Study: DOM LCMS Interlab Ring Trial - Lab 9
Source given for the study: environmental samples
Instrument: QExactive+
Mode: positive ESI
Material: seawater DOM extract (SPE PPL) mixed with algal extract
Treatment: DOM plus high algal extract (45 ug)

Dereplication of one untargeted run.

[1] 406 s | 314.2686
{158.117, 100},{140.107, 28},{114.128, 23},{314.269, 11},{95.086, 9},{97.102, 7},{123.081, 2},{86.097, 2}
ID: Composition C18H36NO3+; not identified further.
Fragment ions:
  314.269: C18H36NO3+ (precursor)
  158.117: C8H16NO2+
  140.107: C8H14NO+
  114.128: C7H16N+
  97.102: C7H13+
  95.086: C7H11+

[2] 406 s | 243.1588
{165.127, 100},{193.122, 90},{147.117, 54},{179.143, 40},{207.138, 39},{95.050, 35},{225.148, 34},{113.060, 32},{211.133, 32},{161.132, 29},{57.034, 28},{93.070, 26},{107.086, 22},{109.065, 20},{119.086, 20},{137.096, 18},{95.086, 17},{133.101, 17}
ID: C13H23O4+; most likely C13H22O4 as [M+H]+. No structure assigned.
Fragment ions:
  225.148: C13H21O3+ (loss of H2O)
  211.133: C12H19O3+ (loss of CH4O)
  207.138: C13H19O2+ (loss of 2 H2O)
  193.122: C12H17O2+ (loss of CH6O2)
  179.143: C12H19O+ (loss of CH2O2 + H2O)
  165.127: C11H17O+ (loss of C2H6O3)
  161.132: C12H17+ (loss of CH6O4)
  147.117: C11H15+ (loss of C2H8O4)
  137.096: C9H13O+
  133.101: C10H13+
  119.086: C9H11+
  113.060: C6H9O2+
  109.065: C7H9O+
  107.086: C8H11+
  95.086: C7H11+
  95.050: C6H7O+
  93.070: C7H9+
  57.034: C3H5O+

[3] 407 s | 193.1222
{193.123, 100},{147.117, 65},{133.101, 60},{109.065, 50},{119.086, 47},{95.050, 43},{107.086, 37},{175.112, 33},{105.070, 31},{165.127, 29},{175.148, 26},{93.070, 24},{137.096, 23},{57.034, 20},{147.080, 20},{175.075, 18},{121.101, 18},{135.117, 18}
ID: Composition C12H17O2+; not identified further. Co-elutes with 2, which gives this ion as a fragment: possibly formed in the source.
Fragment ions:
  193.123: C12H17O2+ (precursor)
  175.112: C12H15O+ (loss of H2O)
  165.127: C11H17O+ (loss of CO)
  147.117: C11H15+ (loss of CH2O2)
  147.080: C10H11O+ (loss of C2H6O)
  137.096: C9H13O+ (loss of C3H4O)
  135.117: C10H15+ (loss of C2H2O2)
  133.101: C10H13+ (loss of C2H4O2)
  121.101: C9H13+ (loss of C3H4O2)
  119.086: C9H11+ (loss of C3H6O2)
  109.065: C7H9O+ (loss of C5H8O)
  107.086: C8H11+ (loss of C4H6O2)
  105.070: C8H9+ (loss of C4H8O2)
  95.050: C6H7O+ (loss of C6H10O)
  93.070: C7H9+
  57.034: C3H5O+

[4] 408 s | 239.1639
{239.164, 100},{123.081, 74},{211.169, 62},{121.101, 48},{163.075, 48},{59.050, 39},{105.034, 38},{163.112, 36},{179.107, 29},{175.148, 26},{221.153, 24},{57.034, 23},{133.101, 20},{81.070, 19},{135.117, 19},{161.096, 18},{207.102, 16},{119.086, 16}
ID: Composition C14H23O3+; not identified further.
Fragment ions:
  239.164: C14H23O3+ (precursor)
  221.153: C14H21O2+ (loss of H2O)
  211.169: C13H23O2+ (loss of CO)
  179.107: C11H15O2+ (loss of C3H8O)
  175.148: C13H19+ (loss of CH2O2 + H2O)
  163.112: C11H15O+ (loss of C3H8O2)
  161.096: C11H13O+ (loss of C3H10O2)
  135.117: C10H15+
  133.101: C10H13+
  123.081: C8H11O+
  121.101: C9H13+
  119.086: C9H11+
  105.034: C7H5O+
  81.070: C6H9+
  59.050: C3H7O+
  57.034: C3H5O+

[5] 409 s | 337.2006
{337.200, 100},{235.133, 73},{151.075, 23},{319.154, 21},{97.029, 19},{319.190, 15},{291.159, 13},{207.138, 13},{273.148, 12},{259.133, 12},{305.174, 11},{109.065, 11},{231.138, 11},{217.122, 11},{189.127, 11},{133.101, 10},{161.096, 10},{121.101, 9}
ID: Composition C19H29O5+; not identified further.
Fragment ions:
  337.200: C19H29O5+ (precursor)
  291.159: C17H23O4+ (loss of C2H6O)
  273.148: C17H21O3+ (loss of C2H8O2)
  259.133: C16H19O3+ (loss of C3H10O2)
  235.133: C14H19O3+
  231.138: C15H19O2+
  217.122: C14H17O2+
  207.138: C13H19O2+
  189.127: C13H17O+
  161.096: C11H13O+
  151.075: C9H11O2+
  133.101: C10H13+
  121.101: C9H13+
  109.065: C7H9O+
  97.029: C5H5O2+

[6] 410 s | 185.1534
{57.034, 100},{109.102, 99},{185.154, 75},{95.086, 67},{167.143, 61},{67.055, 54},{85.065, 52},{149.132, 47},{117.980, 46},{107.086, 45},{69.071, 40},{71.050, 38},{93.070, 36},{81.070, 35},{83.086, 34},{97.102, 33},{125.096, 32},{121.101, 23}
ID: C11H21O2+; most likely C11H20O2 as [M+H]+. No structure assigned.
Fragment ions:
  185.154: C11H21O2+ (precursor)
  167.143: C11H19O+ (loss of H2O)
  149.132: C11H17+ (loss of 2 H2O)
  125.096: C8H13O+ (loss of C3H8O)
  121.101: C9H13+ (loss of C2H8O2)
  109.102: C8H13+ (loss of C3H8O2)
  107.086: C8H11+ (loss of C3H10O2)
  97.102: C7H13+ (loss of C4H8O2)
  95.086: C7H11+ (loss of C4H10O2)
  93.070: C7H9+ (loss of C4H12O2)
  85.065: C5H9O+
  83.086: C6H11+
  81.070: C6H9+
  71.050: C4H7O+
  69.071: C5H9+
  67.055: C5H7+
  57.034: C3H5O+

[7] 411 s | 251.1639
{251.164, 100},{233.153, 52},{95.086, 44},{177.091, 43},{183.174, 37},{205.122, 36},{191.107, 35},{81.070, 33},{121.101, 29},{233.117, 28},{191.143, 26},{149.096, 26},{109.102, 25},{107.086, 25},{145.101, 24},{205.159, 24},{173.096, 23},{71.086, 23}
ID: C15H23O3+; most likely C15H22O3 as [M+H]+. No structure assigned.
Fragment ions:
  251.164: C15H23O3+ (precursor)
  233.153: C15H21O2+ (loss of H2O)
  205.159: C14H21O+ (loss of CH2O2)
  205.122: C13H17O2+ (loss of C2H6O)
  191.143: C13H19O+ (loss of C2H4O2)
  191.107: C12H15O2+ (loss of C3H8O)
  177.091: C11H13O2+ (loss of C4H10O)
  173.096: C12H13O+ (loss of C3H10O2)
  149.096: C10H13O+
  145.101: C11H13+
  121.101: C9H13+
  109.102: C8H13+
  107.086: C8H11+
  95.086: C7H11+
  81.070: C6H9+
  71.086: C5H11+

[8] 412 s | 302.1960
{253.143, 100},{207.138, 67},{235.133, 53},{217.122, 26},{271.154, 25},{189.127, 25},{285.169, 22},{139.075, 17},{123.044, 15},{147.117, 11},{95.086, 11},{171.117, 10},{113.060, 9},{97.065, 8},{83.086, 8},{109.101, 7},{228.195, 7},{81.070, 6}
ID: C15H28NO5+; most likely C15H24O5 as [M+NH4]+. No structure assigned.
Fragment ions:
  285.169: C15H25O5+ (loss of NH3)
  271.154: C14H23O5+ (loss of CH5N)
  253.143: C14H21O4+ (loss of CH7NO)
  235.133: C14H19O3+ (loss of CH9NO2)
  228.195: C13H26NO2+ (loss of C2H2O3)
  217.122: C14H17O2+ (loss of CH11NO3)
  207.138: C13H19O2+ (loss of C2H9NO3)
  189.127: C13H17O+
  171.117: C13H15+
  147.117: C11H15+
  139.075: C8H11O2+
  123.044: C7H7O2+
  113.060: C6H9O2+
  109.101: C8H13+
  97.065: C6H9O+
  95.086: C7H11+
  83.086: C6H11+
  81.070: C6H9+

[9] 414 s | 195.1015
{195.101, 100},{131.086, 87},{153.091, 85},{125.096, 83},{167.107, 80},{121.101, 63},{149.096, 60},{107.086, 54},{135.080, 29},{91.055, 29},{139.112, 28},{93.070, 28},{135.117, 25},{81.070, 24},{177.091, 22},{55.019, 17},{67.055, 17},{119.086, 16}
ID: Composition C11H15O3+; not identified further.
Fragment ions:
  195.101: C11H15O3+ (precursor)
  177.091: C11H13O2+ (loss of H2O)
  167.107: C10H15O2+ (loss of CO)
  153.091: C9H13O2+ (loss of C2H2O)
  149.096: C10H13O+ (loss of CH2O2)
  139.112: C9H15O+ (loss of C2O2)
  135.080: C9H11O+ (loss of C2H4O2)
  131.086: C10H11+ (loss of CH2O2 + H2O)
  125.096: C8H13O+ (loss of C3H2O2)
  121.101: C9H13+ (loss of C2H2O3)
  119.086: C9H11+ (loss of C2H4O3)
  107.086: C8H11+ (loss of C3H4O3)
  93.070: C7H9+
  91.055: C7H7+
  81.070: C6H9+
  67.055: C5H7+
  55.019: C3H3O+

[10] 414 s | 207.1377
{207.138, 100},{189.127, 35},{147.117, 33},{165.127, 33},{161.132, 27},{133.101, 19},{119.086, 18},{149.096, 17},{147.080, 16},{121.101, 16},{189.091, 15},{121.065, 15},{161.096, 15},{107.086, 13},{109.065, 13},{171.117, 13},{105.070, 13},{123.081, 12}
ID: Composition C13H19O2+; not identified further.
Fragment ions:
  207.138: C13H19O2+ (precursor)
  189.127: C13H17O+ (loss of H2O)
  171.117: C13H15+ (loss of 2 H2O)
  165.127: C11H17O+ (loss of C2H2O)
  161.132: C12H17+ (loss of CH2O2)
  161.096: C11H13O+ (loss of C2H6O)
  149.096: C10H13O+ (loss of C3H6O)
  147.117: C11H15+ (loss of C2H4O2)
  147.080: C10H11O+ (loss of C3H8O)
  133.101: C10H13+ (loss of C3H6O2)
  123.081: C8H11O+ (loss of C5H8O)
  121.101: C9H13+ (loss of C4H6O2)
  121.065: C8H9O+ (loss of C5H10O)
  119.086: C9H11+ (loss of C4H8O2)
  109.065: C7H9O+ (loss of C6H10O)
  107.086: C8H11+
  105.070: C8H9+

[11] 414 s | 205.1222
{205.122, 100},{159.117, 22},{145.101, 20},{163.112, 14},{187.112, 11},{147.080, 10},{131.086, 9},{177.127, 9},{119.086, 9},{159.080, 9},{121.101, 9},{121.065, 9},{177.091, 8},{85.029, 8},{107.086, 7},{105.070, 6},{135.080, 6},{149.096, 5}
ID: Composition C13H17O2+; not identified further.
Fragment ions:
  205.122: C13H17O2+ (precursor)
  187.112: C13H15O+ (loss of H2O)
  177.127: C12H17O+ (loss of CO)
  177.091: C11H13O2+ (loss of C2H4)
  163.112: C11H15O+ (loss of C2H2O)
  159.117: C12H15+ (loss of CH2O2)
  159.080: C11H11O+ (loss of C2H6O)
  149.096: C10H13O+ (loss of C3H4O)
  147.080: C10H11O+ (loss of C3H6O)
  145.101: C11H13+ (loss of C2H4O2)
  135.080: C9H11O+ (loss of C4H6O)
  131.086: C10H11+ (loss of C3H6O2)
  121.101: C9H13+ (loss of C4H4O2)
  121.065: C8H9O+ (loss of C5H8O)
  119.086: C9H11+ (loss of C4H6O2)
  107.086: C8H11+ (loss of C5H6O2)
  105.070: C8H9+
  85.029: C4H5O2+

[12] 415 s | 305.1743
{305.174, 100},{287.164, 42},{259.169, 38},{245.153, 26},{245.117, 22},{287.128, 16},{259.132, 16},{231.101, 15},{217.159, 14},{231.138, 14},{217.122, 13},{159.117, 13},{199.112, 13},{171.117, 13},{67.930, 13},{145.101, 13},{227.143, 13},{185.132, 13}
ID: Composition C18H25O4+; not identified further.
Fragment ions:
  305.174: C18H25O4+ (precursor)
  287.164: C18H23O3+ (loss of H2O)
  259.169: C17H23O2+ (loss of CH2O2)
  245.153: C16H21O2+ (loss of C2H4O2)
  245.117: C15H17O3+ (loss of C3H8O)
  231.138: C15H19O2+ (loss of C3H6O2)
  231.101: C14H15O3+ (loss of C4H10O)
  227.143: C16H19O+ (loss of C2H6O3)
  217.159: C15H21O+ (loss of C3H4O3)
  217.122: C14H17O2+ (loss of C4H8O2)
  199.112: C14H15O+
  185.132: C14H17+
  171.117: C13H15+
  159.117: C12H15+
  145.101: C11H13+

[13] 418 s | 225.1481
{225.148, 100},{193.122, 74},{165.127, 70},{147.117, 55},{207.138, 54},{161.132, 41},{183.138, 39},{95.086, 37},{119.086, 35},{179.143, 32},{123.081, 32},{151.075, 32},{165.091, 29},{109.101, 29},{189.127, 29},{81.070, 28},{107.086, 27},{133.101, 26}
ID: Composition C13H21O3+; not identified further.
Chance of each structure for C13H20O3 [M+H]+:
  Methyl jasmonate, CCC=CCC1C(=O)CCC1CC(=O)OC: 0.19
  other: 0.81
Fragment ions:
  225.148: C13H21O3+ (precursor)
  207.138: C13H19O2+ (loss of H2O)
  193.122: C12H17O2+ (loss of CH4O)
  189.127: C13H17O+ (loss of 2 H2O)
  183.138: C11H19O2+ (loss of C2H2O)
  179.143: C12H19O+ (loss of CH2O2)
  165.127: C11H17O+ (loss of C2H4O2)
  165.091: C10H13O2+ (loss of C3H8O)
  161.132: C12H17+ (loss of CH2O2 + H2O)
  151.075: C9H11O2+ (loss of C4H10O)
  147.117: C11H15+ (loss of C2H6O3)
  133.101: C10H13+ (loss of C3H8O3)
  123.081: C8H11O+
  119.086: C9H11+
  109.101: C8H13+
  107.086: C8H11+
  95.086: C7H11+
  81.070: C6H9+

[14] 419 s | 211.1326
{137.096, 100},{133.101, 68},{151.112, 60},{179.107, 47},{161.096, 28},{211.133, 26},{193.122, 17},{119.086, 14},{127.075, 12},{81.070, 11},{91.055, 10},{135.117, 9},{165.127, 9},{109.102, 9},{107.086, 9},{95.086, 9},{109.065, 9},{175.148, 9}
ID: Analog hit: Methyl jasmonate | CCC=CCC1C(=O)CCC1CC(=O)OC | [M+H]+ | delta -14.0157 | -CH2. Likely C12H18O3, observed as [M+H]+. Suggests one CH2 fewer (demethylated form or lower homolog). Treat the relationship as a lead only.
Fragment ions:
  211.133: C12H19O3+ (precursor)
  193.122: C12H17O2+ (loss of H2O)
  179.107: C11H15O2+ (loss of CH4O)
  165.127: C11H17O+ (loss of CH2O2)
  161.096: C11H13O+ (loss of CH6O2)
  151.112: C10H15O+ (loss of C2H4O2)
  137.096: C9H13O+ (loss of C3H6O2)
  135.117: C10H15+ (loss of C2H4O3)
  133.101: C10H13+ (loss of C2H6O3)
  119.086: C9H11+ (loss of C3H8O3)
  109.102: C8H13+
  109.065: C7H9O+
  107.086: C8H11+
  95.086: C7H11+
  91.055: C7H7+
  81.070: C6H9+

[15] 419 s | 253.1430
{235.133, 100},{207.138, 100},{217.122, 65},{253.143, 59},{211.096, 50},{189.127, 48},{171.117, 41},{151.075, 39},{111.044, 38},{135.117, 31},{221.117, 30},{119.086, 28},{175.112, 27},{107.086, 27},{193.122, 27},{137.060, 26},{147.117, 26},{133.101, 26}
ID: C14H21O4+; most likely C14H20O4 as [M+H]+. No structure assigned.
Fragment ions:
  253.143: C14H21O4+ (precursor)
  235.133: C14H19O3+ (loss of H2O)
  221.117: C13H17O3+ (loss of CH4O)
  217.122: C14H17O2+ (loss of 2 H2O)
  211.096: C11H15O4+ (loss of C3H6)
  207.138: C13H19O2+ (loss of CH2O2)
  193.122: C12H17O2+ (loss of C2H4O2)
  189.127: C13H17O+ (loss of CH2O2 + H2O)
  175.112: C12H15O+ (loss of C2H6O3)
  171.117: C13H15+ (loss of CH6O4)
  151.075: C9H11O2+
  147.117: C11H15+
  137.060: C8H9O2+
  135.117: C10H15+
  133.101: C10H13+
  119.086: C9H11+
  111.044: C6H7O2+
  107.086: C8H11+

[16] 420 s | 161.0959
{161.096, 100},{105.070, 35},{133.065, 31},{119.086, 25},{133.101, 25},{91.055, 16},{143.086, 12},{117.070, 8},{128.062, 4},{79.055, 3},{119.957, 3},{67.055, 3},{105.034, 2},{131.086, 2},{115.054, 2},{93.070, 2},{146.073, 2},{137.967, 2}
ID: Composition C11H13O+; not identified further. Co-elutes with 14, which gives this ion as a fragment: possibly formed in the source.
Fragment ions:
  161.096: C11H13O+ (precursor)
  143.086: C11H11+ (loss of H2O)
  133.101: C10H13+ (loss of CO)
  133.065: C9H9O+ (loss of C2H4)
  131.086: C10H11+ (loss of CH2O)
  128.062: C10H8+•
  119.086: C9H11+ (loss of C2H2O)
  117.070: C9H9+ (loss of C2H4O)
  115.054: C9H7+ (loss of C2H6O)
  105.070: C8H9+ (loss of C3H4O)
  105.034: C7H5O+ (loss of C4H8)
  93.070: C7H9+ (loss of C4H4O)
  91.055: C7H7+ (loss of C4H6O)
  79.055: C6H7+ (loss of C5H6O)
  67.055: C5H7+ (loss of C6H6O)

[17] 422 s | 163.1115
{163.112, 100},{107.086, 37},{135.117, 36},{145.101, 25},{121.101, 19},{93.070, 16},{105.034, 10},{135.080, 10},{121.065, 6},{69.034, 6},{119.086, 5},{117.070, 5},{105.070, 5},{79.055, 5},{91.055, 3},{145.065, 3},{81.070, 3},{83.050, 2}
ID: Composition C11H15O+; not identified further.
Fragment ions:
  163.112: C11H15O+ (precursor)
  145.101: C11H13+ (loss of H2O)
  135.117: C10H15+ (loss of CO)
  135.080: C9H11O+ (loss of C2H4)
  121.101: C9H13+ (loss of C2H2O)
  121.065: C8H9O+ (loss of C3H6)
  119.086: C9H11+ (loss of C2H4O)
  117.070: C9H9+ (loss of C2H6O)
  107.086: C8H11+ (loss of C3H4O)
  105.070: C8H9+ (loss of C3H6O)
  105.034: C7H5O+ (loss of C4H10)
  93.070: C7H9+ (loss of C4H6O)
  91.055: C7H7+ (loss of C4H8O)
  83.050: C5H7O+ (loss of C6H8)
  81.070: C6H9+ (loss of C5H6O)
  79.055: C6H7+ (loss of C5H8O)
  69.034: C4H5O+ (loss of C7H10)

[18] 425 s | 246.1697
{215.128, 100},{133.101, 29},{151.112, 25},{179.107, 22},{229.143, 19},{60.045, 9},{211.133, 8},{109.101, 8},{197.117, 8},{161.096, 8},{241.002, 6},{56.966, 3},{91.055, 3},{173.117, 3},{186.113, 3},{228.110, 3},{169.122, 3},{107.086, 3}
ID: Composition C12H24NO4+; not identified further.
Fragment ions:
  229.143: C12H21O4+ (loss of NH3)
  215.128: C11H19O4+ (loss of CH5N)
  211.133: C12H19O3+ (loss of H2O + NH3)
  197.117: C11H17O3+ (loss of CH7NO)
  179.107: C11H15O2+ (loss of CH9NO2)
  161.096: C11H13O+ (loss of CH11NO3)
  151.112: C10H15O+ (loss of C2H9NO3)
  133.101: C10H13+
  109.101: C8H13+

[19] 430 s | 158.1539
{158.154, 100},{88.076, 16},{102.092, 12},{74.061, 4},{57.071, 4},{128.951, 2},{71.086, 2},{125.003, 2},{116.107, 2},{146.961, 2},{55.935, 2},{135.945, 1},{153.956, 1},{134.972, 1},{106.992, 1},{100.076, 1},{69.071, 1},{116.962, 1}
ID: C9H20NO+; most likely C9H19NO as [M+H]+. No structure assigned.
Chance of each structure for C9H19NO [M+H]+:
  Nonanamide, CCCCCCCCC(N)=O: 0.32
  other: 0.68
Fragment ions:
  158.154: C9H20NO+ (precursor)
  116.107: C6H14NO+ (loss of C3H6)
  102.092: C5H12NO+ (loss of C4H8)
  100.076: C5H10NO+ (loss of C4H10)
  88.076: C4H10NO+ (loss of C5H10)
  74.061: C3H8NO+ (loss of C6H12)
  71.086: C5H11+ (loss of C4H9NO)
  69.071: C5H9+ (loss of C4H11NO)
  57.071: C4H9+

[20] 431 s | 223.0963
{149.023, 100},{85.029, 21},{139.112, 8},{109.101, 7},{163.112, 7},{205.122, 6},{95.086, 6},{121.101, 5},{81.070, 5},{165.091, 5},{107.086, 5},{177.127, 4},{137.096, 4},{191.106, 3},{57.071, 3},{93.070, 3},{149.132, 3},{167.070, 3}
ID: C12H15O4+; most likely C12H14O4 as [M+H]+. No structure assigned.
Fragment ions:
  165.091: C10H13O2+ (loss of C2H2O2)
  149.023: C8H5O3+ (loss of C4H10O)
  139.112: C9H15O+ (loss of C3O3)
  121.101: C9H13+
  109.101: C8H13+
  107.086: C8H11+
  95.086: C7H11+
  85.029: C4H5O2+
  81.070: C6H9+

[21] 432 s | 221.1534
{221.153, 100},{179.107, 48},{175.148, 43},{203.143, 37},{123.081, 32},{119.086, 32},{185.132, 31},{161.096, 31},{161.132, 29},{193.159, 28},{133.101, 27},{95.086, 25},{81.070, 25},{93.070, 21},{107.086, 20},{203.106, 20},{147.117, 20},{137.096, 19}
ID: Composition C14H21O2+; not identified further.
Fragment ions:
  221.153: C14H21O2+ (precursor)
  203.143: C14H19O+ (loss of H2O)
  193.159: C13H21O+ (loss of CO)
  185.132: C14H17+ (loss of 2 H2O)
  179.107: C11H15O2+ (loss of C3H6)
  175.148: C13H19+ (loss of CH2O2)
  161.132: C12H17+ (loss of C2H4O2)
  161.096: C11H13O+ (loss of C3H8O)
  147.117: C11H15+ (loss of C3H6O2)
  137.096: C9H13O+ (loss of C5H8O)
  133.101: C10H13+ (loss of C4H8O2)
  123.081: C8H11O+ (loss of C6H10O)
  119.086: C9H11+
  107.086: C8H11+
  95.086: C7H11+
  93.070: C7H9+
  81.070: C6H9+

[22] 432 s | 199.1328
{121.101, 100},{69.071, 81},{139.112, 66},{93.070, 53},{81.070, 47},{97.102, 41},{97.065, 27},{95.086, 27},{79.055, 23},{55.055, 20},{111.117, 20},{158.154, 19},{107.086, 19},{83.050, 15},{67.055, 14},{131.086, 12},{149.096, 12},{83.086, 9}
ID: Composition C11H19O3+; not identified further.
Fragment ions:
  149.096: C10H13O+ (loss of CH6O2)
  139.112: C9H15O+ (loss of C2H4O2)
  131.086: C10H11+ (loss of CH8O3)
  121.101: C9H13+ (loss of C2H6O3)
  111.117: C8H15+ (loss of C3H4O3)
  107.086: C8H11+ (loss of C3H8O3)
  97.102: C7H13+
  97.065: C6H9O+
  95.086: C7H11+
  93.070: C7H9+
  83.086: C6H11+
  83.050: C5H7O+
  81.070: C6H9+
  79.055: C6H7+
  69.071: C5H9+
  67.055: C5H7+
  55.055: C4H7+

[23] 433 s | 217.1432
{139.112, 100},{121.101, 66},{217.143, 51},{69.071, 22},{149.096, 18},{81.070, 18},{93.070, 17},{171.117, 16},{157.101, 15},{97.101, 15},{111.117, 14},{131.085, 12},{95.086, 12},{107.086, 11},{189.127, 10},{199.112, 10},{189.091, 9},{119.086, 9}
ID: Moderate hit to 10-Methoxy-10-oxodecanoic acid, COC(=O)CCCCCCCCC(=O)O; C11H20O4 as [M+H]+. The formula is firmer than the structure.
Fragment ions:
  217.143: C11H21O4+ (precursor)
  149.096: C10H13O+ (loss of CH8O3)
  139.112: C9H15O+ (loss of C2H6O3)
  131.085: C10H11+ (loss of CH10O4)
  121.101: C9H13+ (loss of C2H8O4)
  119.086: C9H11+ (loss of C2H10O4)
  111.117: C8H15+
  107.086: C8H11+
  97.101: C7H13+
  95.086: C7H11+
  93.070: C7H9+
  81.070: C6H9+
  69.071: C5H9+

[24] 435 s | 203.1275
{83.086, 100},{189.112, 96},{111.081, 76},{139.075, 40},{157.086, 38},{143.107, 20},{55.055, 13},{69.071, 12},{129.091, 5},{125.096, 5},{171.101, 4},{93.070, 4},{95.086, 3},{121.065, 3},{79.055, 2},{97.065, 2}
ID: C10H19O4+; most likely C10H18O4 as [M+H]+. No structure assigned. Likely class: Fatty Acyls.
Chance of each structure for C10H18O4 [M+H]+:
  8-ethoxy-8-oxooctanoic acid, CCOC(=O)CCCCCCC(=O)O: 0.18
  Dimethyl suberate, COC(=O)CCCCCCC(=O)OC: 0.13
  Sebacic acid, O=C(O)CCCCCCCCC(=O)O: 0.09
  COC(=O)CCCCCCCC(=O)O: 0.08
  other: 0.52
Fragment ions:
  189.112: C9H17O4+ (loss of CH2)
  171.101: C9H15O3+ (loss of CH4O)
  157.086: C8H13O3+ (loss of C2H6O)
  143.107: C8H15O2+ (loss of C2H4O2)
  139.075: C8H11O2+ (loss of C2H8O2)
  129.091: C7H13O2+ (loss of C3H6O2)
  125.096: C8H13O+ (loss of C2H6O3)
  111.081: C7H11O+ (loss of C3H8O3)
  83.086: C6H11+
  69.071: C5H9+
  55.055: C4H7+

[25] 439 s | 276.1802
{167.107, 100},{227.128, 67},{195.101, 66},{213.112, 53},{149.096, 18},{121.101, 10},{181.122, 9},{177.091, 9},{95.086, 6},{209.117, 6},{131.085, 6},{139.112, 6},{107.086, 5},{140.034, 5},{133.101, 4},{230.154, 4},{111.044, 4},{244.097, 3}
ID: C13H26NO5+; most likely C13H22O5 as [M+NH4]+. No structure assigned.
Chance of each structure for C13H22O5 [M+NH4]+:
  dimethyl 4-oxoundecanedioate, COC(=O)CCCCCCC(=O)CCC(=O)OC: 0.43
  dimethyl 6-oxoundecanedioate, COC(=O)CCCCC(=O)CCCCC(=O)OC: 0.09
  dimethyl 5-oxoundecanedioate, COC(=O)CCCCCC(=O)CCCC(=O)OC: 0.06
  dimethyl 2-(4-oxobutyl)heptanedioate, COC(=O)CCCCC(CCCC=O)C(=O)OC: 0.06
  other: 0.36
Fragment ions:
  227.128: C12H19O4+ (loss of CH7NO)
  213.112: C11H17O4+ (loss of C2H9NO)
  209.117: C12H17O3+ (loss of CH9NO2)
  195.101: C11H15O3+ (loss of C2H11NO2)
  181.122: C11H17O2+ (loss of C2H9NO3)
  177.091: C11H13O2+ (loss of C2H13NO3)
  167.107: C10H15O2+
  149.096: C10H13O+
  139.112: C9H15O+
  133.101: C10H13+
  131.085: C10H11+
  121.101: C9H13+
  107.086: C8H11+
  95.086: C7H11+

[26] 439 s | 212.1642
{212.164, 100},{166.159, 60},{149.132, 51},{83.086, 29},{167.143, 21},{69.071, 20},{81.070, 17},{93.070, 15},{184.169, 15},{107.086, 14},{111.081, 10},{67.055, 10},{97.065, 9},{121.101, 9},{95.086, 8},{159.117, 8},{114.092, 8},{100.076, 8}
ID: Composition C12H22NO2+; not identified further.
Chance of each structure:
  azacyclotridecane-2,13-dione, O=C1CCCCCCCCCCC(=O)N1 as [M+H]+: 0.16
  12-amino-12-oxododecanoic acid, NC(=O)CCCCCCCCCCC(=O)O as [M+H-H2O]+ (in silico): 0.09
  other: 0.75
Fragment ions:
  212.164: C12H22NO2+ (precursor)
  184.169: C11H22NO+ (loss of CO)
  167.143: C11H19O+ (loss of CH3NO)
  166.159: C11H20N+ (loss of CH2O2)
  159.117: C12H15+ (loss of 2 H2O + NH3)
  149.132: C11H17+ (loss of CH5NO2)
  121.101: C9H13+ (loss of C3H9NO2)
  114.092: C6H12NO+ (loss of C6H10O)
  111.081: C7H11O+
  107.086: C8H11+
  100.076: C5H10NO+
  97.065: C6H9O+
  95.086: C7H11+
  93.070: C7H9+
  83.086: C6H11+
  81.070: C6H9+
  69.071: C5H9+
  67.055: C5H7+

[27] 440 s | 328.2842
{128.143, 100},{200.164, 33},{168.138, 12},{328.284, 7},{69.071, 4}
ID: Composition C19H38NO3+; not identified further.
Fragment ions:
  328.284: C19H38NO3+ (precursor)
  200.164: C11H22NO2+
  168.138: C10H18NO+
  128.143: C8H18N+
  69.071: C5H9+

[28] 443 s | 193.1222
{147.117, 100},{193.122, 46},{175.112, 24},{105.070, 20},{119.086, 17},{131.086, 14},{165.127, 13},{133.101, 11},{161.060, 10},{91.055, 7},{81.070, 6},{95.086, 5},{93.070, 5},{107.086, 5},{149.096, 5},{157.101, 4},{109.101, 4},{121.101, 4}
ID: Composition C12H17O2+; not identified further.
Fragment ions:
  193.122: C12H17O2+ (precursor)
  175.112: C12H15O+ (loss of H2O)
  165.127: C11H17O+ (loss of CO)
  157.101: C12H13+ (loss of 2 H2O)
  149.096: C10H13O+ (loss of C2H4O)
  147.117: C11H15+ (loss of CH2O2)
  133.101: C10H13+ (loss of C2H4O2)
  131.086: C10H11+ (loss of C2H6O2)
  119.086: C9H11+ (loss of C3H6O2)
  107.086: C8H11+ (loss of C4H6O2)
  105.070: C8H9+ (loss of C4H8O2)
  95.086: C7H11+ (loss of C5H6O2)
  93.070: C7H9+
  91.055: C7H7+
  81.070: C6H9+

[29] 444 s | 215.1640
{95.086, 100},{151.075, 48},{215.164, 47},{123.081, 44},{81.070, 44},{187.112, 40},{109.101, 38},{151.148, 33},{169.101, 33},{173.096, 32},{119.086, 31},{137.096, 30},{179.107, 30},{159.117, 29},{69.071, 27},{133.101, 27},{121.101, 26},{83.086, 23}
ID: C12H23O3+; most likely C12H22O3 as [M+H]+. No structure assigned.
Fragment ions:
  215.164: C12H23O3+ (precursor)
  151.148: C11H19+ (loss of CH2O2 + H2O)
  137.096: C9H13O+ (loss of C3H10O2)
  133.101: C10H13+ (loss of C2H10O3)
  121.101: C9H13+ (loss of C3H10O3)
  119.086: C9H11+ (loss of C3H12O3)
  109.101: C8H13+
  95.086: C7H11+
  83.086: C6H11+
  81.070: C6H9+
  69.071: C5H9+
